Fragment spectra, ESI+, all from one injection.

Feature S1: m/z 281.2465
peaks = [(55.055, 45, "C4H7+"), (57.070, 28, "C4H9+"), (67.055, 22, "C5H7+"), (69.070, 100, "C5H9+"), (71.086, 13, "C5H11+"), (79.055, 7, "C6H7+"), (81.069, 52, "C6H9+"), (83.086, 55, "C6H11+"), (84.087, 5), (91.054, 5, "C7H7+"), (93.069, 21, "C7H9+"), (95.086, 55, "C7H11+"), (97.063, 8, "C6H9O+"), (97.101, 43, "C7H13+"), (105.070, 15, "C8H9+"), (107.085, 28, "C8H11+"), (109.101, 29, "C8H13+"), (111.115, 17, "C8H15+"), (119.085, 18, "C9H11+"), (121.101, 17), (123.116, 18, "C9H15+"), (133.100, 20), (135.117, 11, "C10H15+"), (137.095, 7, "C9H13O+"), (137.128, 8), (147.116, 19, "C11H15+"), (149.022, 14), (149.130, 13), (150.027, 12), (151.112, 6, "C10H15O+"), (161.130, 14), (163.148, 6, "C12H19+"), (175.147, 9), (189.164, 6), (203.176, 5), (245.226, 8, "C18H29+ loss of 2 H2O")]
The ion is C18H33O2+. Likely class: Fatty Acyls. Estimated probability 1.00. It comes off at 38.0 min.

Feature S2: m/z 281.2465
peaks = [(55.055, 100, "C4H7+"), (56.057, 6), (57.032, 4), (57.070, 24, "C4H9+"), (67.054, 40, "C5H7+"), (68.055, 3), (69.070, 95, "C5H9+"), (70.073, 3), (71.084, 4, "C5H11+"), (79.055, 17), (81.070, 60, "C6H9+"), (83.050, 4, "C5H7O+"), (83.086, 43, "C6H11+"), (85.064, 4, "C5H9O+"), (91.055, 14, "C7H7+"), (93.070, 22, "C7H9+"), (95.086, 52, "C7H11+"), (96.086, 4), (97.063, 9, "C6H9O+"), (97.100, 21, "C7H13+"), (105.069, 23, "C8H9+"), (107.085, 21, "C8H11+"), (109.062, 3), (109.100, 16, "C8H13+"), (110.106, 4), (111.117, 4, "C8H15+"), (119.085, 20, "C9H11+"), (121.099, 15), (123.118, 7), (133.102, 12), (134.105, 3), (135.114, 6), (147.113, 8), (149.020, 7), (150.026, 7), (161.131, 4)]
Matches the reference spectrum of FA 18:2: C18H32O2, ion [M+H]+. The chain is known only by its carbons and double bonds. Belongs to fatty acid. It comes off at 38.0 min.

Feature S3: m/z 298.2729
peaks = [(55.055, 46, "C4H7+"), (57.070, 43, "C4H9+"), (67.054, 24, "C5H7+"), (69.070, 97, "C5H9+"), (71.050, 8), (71.085, 12, "C5H11+"), (79.054, 10, "C6H7+"), (81.070, 58, "C6H9+"), (83.086, 100, "C6H11+"), (85.065, 7, "C5H9O+"), (91.053, 14, "C7H7+"), (93.068, 19, "C7H9+"), (95.085, 49, "C7H11+"), (97.063, 9, "C6H9O+"), (97.102, 49, "C7H13+"), (105.069, 13, "C8H9+"), (107.086, 21, "C8H11+"), (109.100, 36, "C8H13+"), (111.116, 19, "C8H15+"), (119.084, 22, "C9H11+"), (121.101, 16), (123.078, 7, "C8H11O+"), (123.115, 26, "C9H15+"), (133.101, 27), (135.115, 16, "C10H15+"), (137.096, 10, "C9H13O+"), (137.130, 8), (147.116, 21, "C11H15+"), (149.132, 12, "C11H17+"), (161.131, 17, "C12H17+"), (163.147, 15, "C12H19+"), (175.146, 13), (189.161, 9), (203.178, 15, "C15H23+ loss of C3H13NO2"), (245.226, 16, "C18H29+ loss of 2 H2O + NH3"), (263.235, 9, "C18H31O+ loss of H2O + NH3")]
The ion is C18H36NO2+. Estimated probability 1.00. It comes off at 38.0 min.

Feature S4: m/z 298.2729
peaks = [(55.055, 100, "C4H7+"), (56.059, 4), (57.070, 34, "C4H9+"), (67.055, 41, "C5H7+"), (69.070, 86, "C5H9+"), (70.073, 8), (71.049, 7, "C4H7O+"), (71.087, 6, "C5H11+"), (77.036, 4), (79.054, 20, "C6H7+"), (81.070, 66, "C6H9+"), (82.072, 4), (83.051, 4), (83.084, 36, "C6H11+"), (84.087, 6), (85.066, 7), (91.053, 12, "C7H7+"), (93.070, 21, "C7H9+"), (94.073, 4), (95.085, 50, "C7H11+"), (96.090, 4), (97.065, 7, "C6H9O+"), (97.100, 18, "C7H13+"), (105.069, 22, "C8H9+"), (107.085, 20, "C8H11+"), (109.101, 20, "C8H13+"), (110.104, 3), (111.115, 4), (119.085, 18, "C9H11+"), (121.100, 9), (123.117, 8, "C9H15+"), (133.100, 15), (135.117, 6, "C10H15+"), (136.120, 3), (137.093, 4), (147.116, 8, "C11H15+")]
The ion is C18H36NO2+. Estimated probability 1.00. It comes off at 38.0 min.

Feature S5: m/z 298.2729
peaks = [(55.019, 5), (55.055, 100, "C4H7+"), (56.059, 4), (57.036, 3), (57.071, 11, "C4H9+"), (67.055, 50, "C5H7+"), (68.058, 3), (69.070, 60, "C5H9+"), (71.050, 6, "C4H7O+"), (71.083, 3), (77.039, 9, "C6H5+"), (79.055, 18, "C6H7+"), (81.070, 46, "C6H9+"), (82.073, 4), (83.049, 4, "C5H7O+"), (83.085, 15, "C6H11+"), (85.063, 5, "C5H9O+"), (91.054, 27, "C7H7+"), (93.069, 16, "C7H9+"), (94.073, 3), (95.085, 36, "C7H11+"), (97.065, 4, "C6H9O+"), (97.099, 6), (105.070, 13, "C8H9+"), (107.085, 8, "C8H11+"), (109.102, 7), (119.084, 11, "C9H11+"), (121.101, 3), (123.114, 4), (133.096, 2), (147.114, 2), (161.126, 2)]
The ion is C18H36NO2+. Estimated probability 1.00. It comes off at 38.0 min.

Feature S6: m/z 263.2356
peaks = [(53.038, 7, "C4H5+"), (55.056, 25, "C4H7+"), (57.071, 15), (67.055, 100, "C5H7+"), (69.069, 15, "C5H9+"), (77.035, 6), (79.057, 31), (81.070, 74, "C6H9+"), (83.089, 6), (85.068, 9), (85.098, 8), (91.052, 25, "C7H7+"), (92.059, 7), (93.070, 24, "C7H9+"), (94.075, 7), (95.086, 61, "C7H11+"), (96.088, 7), (97.065, 7, "C6H9O+"), (105.068, 27), (107.083, 29), (109.060, 10), (109.101, 26, "C8H13+"), (119.084, 23, "C9H11+"), (121.061, 7), (121.098, 12), (123.080, 8, "C8H11O+"), (128.061, 6), (131.086, 8), (133.062, 6), (133.098, 23), (135.089, 6), (143.085, 7), (147.118, 10), (157.099, 7), (159.114, 7), (173.134, 7)]
The ion is C18H31O+. Likely class: Fatty Acyls. Estimated probability 1.00. It comes off at 38.0 min.

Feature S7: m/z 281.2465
peaks = [(55.055, 58, "C4H7+"), (57.070, 39, "C4H9+"), (67.054, 32, "C5H7+"), (69.070, 100, "C5H9+"), (70.073, 6), (71.086, 13, "C5H11+"), (79.054, 8, "C6H7+"), (81.070, 49, "C6H9+"), (83.086, 70, "C6H11+"), (85.065, 7, "C5H9O+"), (85.101, 7, "C6H13+"), (91.054, 11, "C7H7+"), (93.070, 22, "C7H9+"), (95.085, 50, "C7H11+"), (96.088, 6), (97.063, 11, "C6H9O+"), (97.101, 62, "C7H13+"), (105.070, 13, "C8H9+"), (107.086, 14, "C8H11+"), (109.100, 33, "C8H13+"), (111.115, 22, "C8H15+"), (119.084, 21, "C9H11+"), (121.100, 20), (123.116, 14, "C9H15+"), (133.101, 32), (135.116, 15, "C10H15+"), (137.130, 7), (147.116, 20, "C11H15+"), (149.131, 15, "C11H17+"), (151.111, 7, "C10H15O+"), (161.131, 16), (163.148, 8, "C12H19+"), (165.129, 6), (175.148, 12), (189.161, 6), (245.224, 15, "C18H29+ loss of 2 H2O")]
The ion is C18H33O2+. Estimated probability 1.00. It comes off at 38.1 min.

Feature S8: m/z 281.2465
peaks = [(55.018, 3), (55.055, 100, "C4H7+"), (56.058, 6), (57.034, 3), (57.071, 29, "C4H9+"), (67.055, 35, "C5H7+"), (68.059, 3), (69.070, 79, "C5H9+"), (70.074, 4), (71.049, 4, "C4H7O+"), (71.086, 6, "C5H11+"), (79.054, 14, "C6H7+"), (81.070, 47, "C6H9+"), (83.049, 6, "C5H7O+"), (83.085, 40, "C6H11+"), (85.066, 4, "C5H9O+"), (91.054, 20, "C7H7+"), (93.070, 27, "C7H9+"), (95.085, 49, "C7H11+"), (96.088, 4), (97.063, 6, "C6H9O+"), (97.100, 26, "C7H13+"), (105.071, 16, "C8H9+"), (107.084, 17, "C8H11+"), (109.100, 18, "C8H13+"), (111.079, 4, "C7H11O+"), (111.114, 3), (119.085, 17, "C9H11+"), (121.100, 9), (123.117, 6, "C9H15+"), (133.100, 14), (135.115, 4, "C10H15+"), (147.115, 7, "C11H15+"), (149.133, 3, "C11H17+"), (150.026, 4), (161.129, 3)]
FA 18:2, C18H32O2, [M+H]+ (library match). It comes off at 38.1 min.

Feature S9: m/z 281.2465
peaks = [(55.055, 100, "C4H7+"), (56.058, 4), (57.070, 13, "C4H9+"), (65.038, 3, "C5H5+"), (67.055, 33, "C5H7+"), (69.070, 43, "C5H9+"), (70.072, 2), (71.050, 3, "C4H7O+"), (77.038, 5, "C6H5+"), (79.054, 16, "C6H7+"), (81.070, 35, "C6H9+"), (82.073, 3), (83.049, 3, "C5H7O+"), (83.085, 10, "C6H11+"), (91.054, 17, "C7H7+"), (93.069, 18, "C7H9+"), (95.085, 23, "C7H11+"), (97.065, 3, "C6H9O+"), (97.100, 3, "C7H13+"), (105.071, 11, "C8H9+"), (107.085, 6, "C8H11+"), (109.100, 8, "C8H13+"), (119.086, 7, "C9H11+"), (121.099, 3), (123.116, 2, "C9H15+"), (133.100, 4)]
[M+H]+ of C18H32O2. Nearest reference: FA 18:2; the fit is partial. The isomer Chaulmoogric Acid fits about as well. It comes off at 38.1 min.

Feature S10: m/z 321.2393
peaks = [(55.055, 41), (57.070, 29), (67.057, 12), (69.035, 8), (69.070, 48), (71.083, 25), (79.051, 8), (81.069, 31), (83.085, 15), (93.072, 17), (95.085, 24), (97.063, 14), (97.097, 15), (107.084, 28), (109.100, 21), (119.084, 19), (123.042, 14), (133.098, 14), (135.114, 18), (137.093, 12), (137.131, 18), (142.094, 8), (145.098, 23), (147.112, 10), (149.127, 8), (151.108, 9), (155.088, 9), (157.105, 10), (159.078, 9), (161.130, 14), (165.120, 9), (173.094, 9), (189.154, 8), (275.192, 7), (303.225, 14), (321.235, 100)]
Not annotated. It comes off at 38.1 min.

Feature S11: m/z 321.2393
peaks = [(53.038, 12, "C4H5+"), (55.017, 20, "C3H3O+"), (55.055, 74, "C4H7+"), (57.069, 42, "C4H9+"), (59.046, 10), (67.054, 100, "C5H7+"), (69.032, 25, "C4H5O+"), (69.069, 55, "C5H9+"), (79.054, 26, "C6H7+"), (81.069, 33, "C6H9+"), (83.049, 25, "C5H7O+"), (83.079, 8), (91.054, 52, "C7H7+"), (91.100, 10), (93.070, 52, "C7H9+"), (95.045, 19), (95.084, 25, "C7H11+"), (95.113, 9), (105.071, 38, "C8H9+"), (107.050, 9, "C7H7O+"), (107.084, 21, "C8H11+"), (109.102, 18, "C8H13+"), (117.066, 17), (117.096, 8), (119.084, 35, "C9H11+"), (123.038, 11), (129.060, 14), (133.100, 15), (135.074, 10), (157.058, 9), (164.045, 8), (178.120, 8), (192.134, 8), (232.101, 11), (233.061, 8), (302.249, 9)]
C20H33O3+; most likely C20H32O3 as [M+H]+. No structure assigned. Estimated probability 0.82. It comes off at 38.1 min.

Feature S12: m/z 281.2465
peaks = [(55.055, 63, "C4H7+"), (57.071, 37, "C4H9+"), (67.055, 27, "C5H7+"), (69.070, 100, "C5H9+"), (71.086, 15, "C5H11+"), (79.053, 11, "C6H7+"), (81.070, 56, "C6H9+"), (83.049, 7, "C5H7O+"), (83.086, 74, "C6H11+"), (91.053, 13, "C7H7+"), (93.070, 24, "C7H9+"), (95.085, 55, "C7H11+"), (97.064, 10, "C6H9O+"), (97.101, 64, "C7H13+"), (105.069, 19, "C8H9+"), (107.085, 20, "C8H11+"), (109.100, 35, "C8H13+"), (111.079, 6, "C7H11O+"), (111.116, 20, "C8H15+"), (119.085, 24, "C9H11+"), (121.101, 23), (123.079, 6, "C8H11O+"), (123.116, 17, "C9H15+"), (133.101, 30), (135.116, 12, "C10H15+"), (137.097, 6, "C9H13O+"), (137.130, 10, "C10H17+"), (147.116, 20, "C11H15+"), (149.022, 6), (149.131, 14, "C11H17+"), (161.131, 15), (163.147, 12, "C12H19+"), (165.125, 6, "C11H17O+"), (175.146, 13), (189.161, 9), (245.225, 17, "C18H29+ loss of 2 H2O")]
The ion is C18H33O2+. Likely class: Fatty Acyls. Estimated probability 1.00. It comes off at 38.2 min.

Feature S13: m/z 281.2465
peaks = [(55.018, 3), (55.055, 100, "C4H7+"), (56.059, 4), (57.071, 25, "C4H9+"), (67.055, 50, "C5H7+"), (69.070, 83, "C5H9+"), (70.075, 4), (71.049, 4, "C4H7O+"), (71.086, 8, "C5H11+"), (79.055, 19, "C6H7+"), (81.070, 56, "C6H9+"), (82.073, 4), (83.050, 5, "C5H7O+"), (83.086, 39, "C6H11+"), (84.090, 3), (85.064, 4, "C5H9O+"), (91.053, 18, "C7H7+"), (93.070, 20, "C7H9+"), (95.085, 49, "C7H11+"), (96.089, 4), (97.063, 7, "C6H9O+"), (97.101, 19, "C7H13+"), (105.069, 20, "C8H9+"), (107.085, 18, "C8H11+"), (109.063, 3, "C7H9O+"), (109.101, 24, "C8H13+"), (111.082, 3), (111.112, 3), (119.085, 18, "C9H11+"), (121.100, 9), (123.115, 6, "C9H15+"), (133.100, 17), (135.115, 4, "C10H15+"), (147.116, 7, "C11H15+"), (150.024, 4), (161.130, 5)]
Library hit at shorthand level: FA 18:2 | C18H32O2 | [M+H]+. Double-bond position and branching are not determined. It comes off at 38.2 min.

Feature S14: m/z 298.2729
peaks = [(55.055, 61, "C4H7+"), (57.071, 34, "C4H9+"), (67.055, 27, "C5H7+"), (69.070, 100, "C5H9+"), (71.086, 18, "C5H11+"), (81.069, 54, "C6H9+"), (83.086, 77, "C6H11+"), (85.065, 8, "C5H9O+"), (85.101, 6, "C6H13+"), (91.055, 10, "C7H7+"), (93.069, 23, "C7H9+"), (95.086, 44, "C7H11+"), (97.066, 8), (97.101, 66, "C7H13+"), (105.070, 16, "C8H9+"), (107.084, 19, "C8H11+"), (109.101, 41, "C8H13+"), (111.115, 18, "C8H15+"), (119.085, 26, "C9H11+"), (121.101, 17), (123.081, 7, "C8H11O+"), (123.115, 30, "C9H15+"), (133.100, 28), (135.117, 14, "C10H15+"), (137.095, 11, "C9H13O+"), (137.130, 13), (147.114, 24), (149.129, 9), (151.109, 9), (161.131, 23, "C12H17+"), (163.145, 11), (165.126, 10), (175.146, 13), (183.137, 11, "C11H19O2+"), (189.162, 7), (245.223, 13, "C18H29+ loss of 2 H2O + NH3")]
The ion is C18H36NO2+. Estimated probability 1.00. It comes off at 38.2 min.

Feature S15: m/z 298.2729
peaks = [(55.018, 4), (55.055, 100, "C4H7+"), (56.058, 5), (57.035, 4), (57.070, 18, "C4H9+"), (67.055, 37, "C5H7+"), (69.070, 100, "C5H9+"), (70.074, 5), (71.047, 5), (71.086, 8, "C5H11+"), (79.054, 14, "C6H7+"), (81.070, 62, "C6H9+"), (82.073, 4), (83.049, 5, "C5H7O+"), (83.085, 35, "C6H11+"), (85.064, 5, "C5H9O+"), (91.054, 22, "C7H7+"), (92.059, 3), (93.069, 28, "C7H9+"), (95.085, 56, "C7H11+"), (96.087, 4), (97.065, 7, "C6H9O+"), (97.100, 27, "C7H13+"), (98.105, 3), (105.070, 20, "C8H9+"), (107.085, 15, "C8H11+"), (109.099, 21, "C8H13+"), (119.086, 17, "C9H11+"), (121.102, 10), (123.083, 3), (123.115, 8, "C9H15+"), (133.101, 12), (135.111, 5), (137.094, 5), (147.114, 8), (161.132, 3)]
The ion is C18H36NO2+. Estimated probability 1.00. It comes off at 38.2 min.

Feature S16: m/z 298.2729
peaks = [(53.040, 2), (55.055, 100, "C4H7+"), (56.057, 3), (57.034, 5, "C3H5O+"), (57.070, 17, "C4H9+"), (67.055, 50, "C5H7+"), (68.056, 3), (69.070, 44, "C5H9+"), (70.073, 4), (71.050, 5, "C4H7O+"), (71.086, 3), (77.038, 6, "C6H5+"), (79.054, 21, "C6H7+"), (81.070, 49, "C6H9+"), (82.073, 2), (83.051, 4), (83.085, 15, "C6H11+"), (85.066, 2), (91.054, 17, "C7H7+"), (93.069, 17, "C7H9+"), (95.085, 34, "C7H11+"), (97.064, 4, "C6H9O+"), (97.101, 5, "C7H13+"), (105.069, 15, "C8H9+"), (107.085, 8, "C8H11+"), (109.103, 7), (119.085, 8, "C9H11+"), (121.098, 4), (133.097, 4)]
The ion is C18H36NO2+. Estimated probability 1.00. It comes off at 38.2 min.

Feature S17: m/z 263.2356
peaks = [(55.056, 21), (57.068, 17, "C4H9+"), (67.054, 68, "C5H7+"), (69.071, 11), (79.053, 24, "C6H7+"), (81.070, 100, "C6H9+"), (82.073, 10), (83.087, 13), (91.057, 19), (93.072, 22), (95.085, 92, "C7H11+"), (96.089, 14), (97.062, 15), (97.099, 23, "C7H13+"), (105.071, 24), (107.084, 32, "C8H11+"), (109.101, 49, "C8H13+"), (110.105, 12), (119.085, 23, "C9H11+"), (121.101, 23), (123.116, 25, "C9H15+"), (129.074, 12), (133.098, 39), (135.118, 24), (136.119, 9), (137.095, 11, "C9H13O+"), (147.114, 31), (149.092, 10), (149.128, 23), (151.104, 10), (161.126, 17), (163.149, 10), (183.118, 8), (203.109, 8), (245.225, 22, "C18H29+ loss of H2O"), (263.236, 14, "C18H31O+ (precursor)")]
The ion is C18H31O+. Estimated probability 1.00. It comes off at 38.2 min.

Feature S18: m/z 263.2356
peaks = [(55.054, 71, "C4H7+"), (57.033, 6, "C3H5O+"), (57.070, 33, "C4H9+"), (65.039, 6, "C5H5+"), (67.054, 100, "C5H7+"), (68.055, 6), (69.072, 27), (77.035, 13), (79.055, 45, "C6H7+"), (81.070, 83, "C6H9+"), (83.048, 9, "C5H7O+"), (83.085, 8, "C6H11+"), (85.065, 8, "C5H9O+"), (91.054, 63, "C7H7+"), (93.071, 54), (95.085, 93, "C7H11+"), (96.088, 24), (105.068, 68, "C8H9+"), (107.085, 30, "C8H11+"), (109.101, 42, "C8H13+"), (119.053, 7), (119.084, 44, "C9H11+"), (121.099, 13), (123.116, 10, "C9H15+"), (131.083, 9), (133.100, 30), (134.106, 6), (135.117, 12, "C10H15+"), (142.077, 8), (143.083, 6), (147.118, 9), (157.098, 6), (160.108, 8), (171.111, 8), (190.133, 7), (205.090, 6)]
C18H31O+; most likely C18H30O as [M+H]+. No structure assigned. Likely class: Prenol lipids. Estimated probability 0.88. It comes off at 38.2 min.
Candidates for C18H30O [M+H]+, with the chance of each: CC(=O)C1CC23CC(C1(C)C)C(C)(C)C2CCC3C 9% | CC(C)CC=CC(C)C1CCC2C(=O)CCCC21C 7% | C=C(C)CC1CCC2C(C1=O)C(C)(C)C(C)C2(C)C 4% | other 80%

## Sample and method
Organism: Sarcandra hainanensis
Instrument: 6520B Q-TOF LC/MS
Study design: UPLC-MS/MS profiling of a Sarcandra hainanensis plant extract to discover lindenane sesquiterpenoids. Runs differ only by the precursor m/z range acquired; there is no comparison between experimental groups.
Material: plant extract
Project: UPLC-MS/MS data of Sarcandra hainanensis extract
